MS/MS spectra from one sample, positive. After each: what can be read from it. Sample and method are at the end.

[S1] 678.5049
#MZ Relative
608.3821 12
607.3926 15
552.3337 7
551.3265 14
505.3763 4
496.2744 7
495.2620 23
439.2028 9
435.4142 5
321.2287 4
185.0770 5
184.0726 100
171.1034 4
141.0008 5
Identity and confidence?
phosphatidylcholine; PC 28:0; C36H72NO8P; [M+H]+. Sum composition; the individual chains are not resolved. RT = 410 s.
Peaks: 184.0726 C5H15NO4P+

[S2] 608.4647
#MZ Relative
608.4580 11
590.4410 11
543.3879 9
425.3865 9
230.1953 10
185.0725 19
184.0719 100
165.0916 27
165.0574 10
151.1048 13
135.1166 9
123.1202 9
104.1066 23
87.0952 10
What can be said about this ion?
[M+H]+ of LPC 24:0, C32H66NO7P (rule-based lipid annotation). RT = 310 s.
Peaks: 104.1066 C5H14NO+; 135.1166 C10H15+; 184.0719 C5H15NO4P+; 608.4580 C32H67NO7P+ precursor

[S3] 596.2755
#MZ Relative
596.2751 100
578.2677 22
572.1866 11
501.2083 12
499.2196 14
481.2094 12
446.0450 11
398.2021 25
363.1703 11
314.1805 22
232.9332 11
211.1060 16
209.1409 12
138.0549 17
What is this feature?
Ion C30H36F2N7O4+; neutral C30H35F2N7O4, RDBE 16; structure open. RT = 24 s.
Peaks: 211.1060 C10H15N2O3+; 314.1805 C13H24N5O4+; 499.2196 C28H29N5O4+•; 501.2083 C29H27F2N4O2+; 578.2677 C30H34F2N7O3+; 596.2751 C30H36F2N7O4+ precursor

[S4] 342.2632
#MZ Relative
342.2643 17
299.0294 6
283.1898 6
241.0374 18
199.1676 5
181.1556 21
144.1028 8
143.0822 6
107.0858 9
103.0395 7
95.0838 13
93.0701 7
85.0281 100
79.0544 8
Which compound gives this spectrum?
Composition C19H36NO4+; not identified further. Class: Fatty Acyls. RT = 164 s.
Peaks: 79.0544 C6H7+; 85.0281 C4H5O2+; 93.0701 C7H9+; 103.0395 C4H7O3+; 107.0858 C8H11+; 199.1676 C12H23O2+; 283.1898 C16H27O4+; 342.2643 C19H36NO4+ precursor

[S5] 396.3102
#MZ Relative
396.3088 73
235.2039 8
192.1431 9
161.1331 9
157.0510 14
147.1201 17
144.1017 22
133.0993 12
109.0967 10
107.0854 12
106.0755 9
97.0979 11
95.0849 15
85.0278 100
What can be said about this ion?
Composition C23H42NO4+; not identified further. RT = 198 s.
Peaks: 85.0278 C4H5O2+; 95.0849 C7H11+; 107.0854 C8H11+; 144.1017 C7H14NO2+; 235.2039 C16H27O+; 396.3088 C23H42NO4+ precursor

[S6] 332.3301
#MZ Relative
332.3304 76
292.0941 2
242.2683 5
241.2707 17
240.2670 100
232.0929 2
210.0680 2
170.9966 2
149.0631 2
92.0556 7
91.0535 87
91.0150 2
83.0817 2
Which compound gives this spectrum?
Composition C23H42N+; not identified further. Class: Benzene and substituted derivatives. RT = 257 s.
Peaks: 91.0535 C7H7+; 240.2670 C16H34N+; 332.3304 C23H42N+ precursor

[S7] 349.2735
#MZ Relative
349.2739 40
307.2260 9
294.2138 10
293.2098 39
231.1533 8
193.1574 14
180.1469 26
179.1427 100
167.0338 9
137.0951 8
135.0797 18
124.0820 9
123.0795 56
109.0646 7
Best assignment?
Composition C22H37O3+; not identified further. RT = 269 s.
Structure candidates for C22H36O3 [M+H]+, most likely first: 12,15-Epoxy-13,14-dimethyleicosa-10,12,14-trienoic acid, CCCCCc1oc(C=CCCCCCCCCC(=O)O)c(C)c1C, p=23%; CCCC=Cc1oc(CCCCCCCCCCC(=O)O)c(C)c1C, p=17%; not listed, p=60%
Peaks: 109.0646 C7H9O+; 123.0795 C8H11O+; 135.0797 C9H11O+; 137.0951 C9H13O+; 179.1427 C12H19O+; 193.1574 C13H21O+; 293.2098 C18H29O3+; 307.2260 C19H31O3+; 349.2739 C22H37O3+ precursor

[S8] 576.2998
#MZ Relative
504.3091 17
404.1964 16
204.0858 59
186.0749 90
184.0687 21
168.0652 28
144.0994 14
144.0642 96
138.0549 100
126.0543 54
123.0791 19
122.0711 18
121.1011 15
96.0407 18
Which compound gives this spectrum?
Composition C27H46NO12+; not identified further. RT = 152 s.
Peaks: 121.1011 C9H13+; 122.0711 C8H10O+•; 123.0791 C8H11O+; 126.0543 C6H8NO2+; 138.0549 C7H8NO2+; 144.0642 C6H10NO3+; 168.0652 C8H10NO3+; 186.0749 C8H12NO4+; 204.0858 C8H14NO5+

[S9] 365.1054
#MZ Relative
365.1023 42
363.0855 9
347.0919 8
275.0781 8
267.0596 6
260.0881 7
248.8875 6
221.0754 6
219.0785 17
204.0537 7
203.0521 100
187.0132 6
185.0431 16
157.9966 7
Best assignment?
Composition C12H22NaO11+; not identified further. Class: Organooxygen compounds. RT = 18 s.
Peaks: 185.0431 C8H9O5+; 203.0521 C6H12NaO6+; 347.0919 C12H20NaO10+; 365.1023 C12H22NaO11+ precursor

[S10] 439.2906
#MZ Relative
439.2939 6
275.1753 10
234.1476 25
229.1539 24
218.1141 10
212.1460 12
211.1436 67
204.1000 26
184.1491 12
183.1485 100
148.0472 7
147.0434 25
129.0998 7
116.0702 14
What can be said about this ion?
Ion C22H39N4O5+, likely [M+H]+ of C22H38N4O5; structure open. Class: Polypeptides. RT = 123 s.
Structure candidates for C22H38N4O5 [M+H]+, most likely first: CCC(C)C(N)C(=O)N1CCCC1C(=O)NC(CC(C)C)C(=O)N1CCCC1C(=O)O (in silico), p=4%; CC(C)CC(N)C(=O)N1CCCC1C(=O)NC(CC(C)C)C(=O)N1CCCC1C(=O)O (in silico), p=4%; CCC(C)C(N)C(=O)N1CCCC1C(=O)NC(C(=O)N1CCCC1C(=O)O)C(C)CC (in silico), p=3%; not listed, p=89%
Peaks: 116.0702 C5H10NO2+; 147.0434 C9H7O2+; 183.1485 C10H19N2O+; 211.1436 C11H19N2O2+; 229.1539 C11H21N2O3+; 234.1476 C14H20NO2+; 275.1753 C16H23N2O2+; 439.2939 C22H39N4O5+ precursor

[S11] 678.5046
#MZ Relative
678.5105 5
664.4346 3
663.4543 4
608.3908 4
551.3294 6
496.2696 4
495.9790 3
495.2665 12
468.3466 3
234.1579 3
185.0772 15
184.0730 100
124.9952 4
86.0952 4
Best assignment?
phosphatidylcholine; PC 28:0; C36H72NO8P; [M+H]+. RT = 379 s.
Peaks: 184.0730 C5H15NO4P+; 678.5105 C36H73NO8P+ precursor

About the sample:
Organism or sample type: Mus musculus
Instrument: impact
Study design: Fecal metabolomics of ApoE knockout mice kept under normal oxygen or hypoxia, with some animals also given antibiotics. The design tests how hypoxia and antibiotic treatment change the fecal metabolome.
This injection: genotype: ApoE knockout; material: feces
Dataset: ApoE-Knockout Mice Hypoxia Antibiotics
Accession: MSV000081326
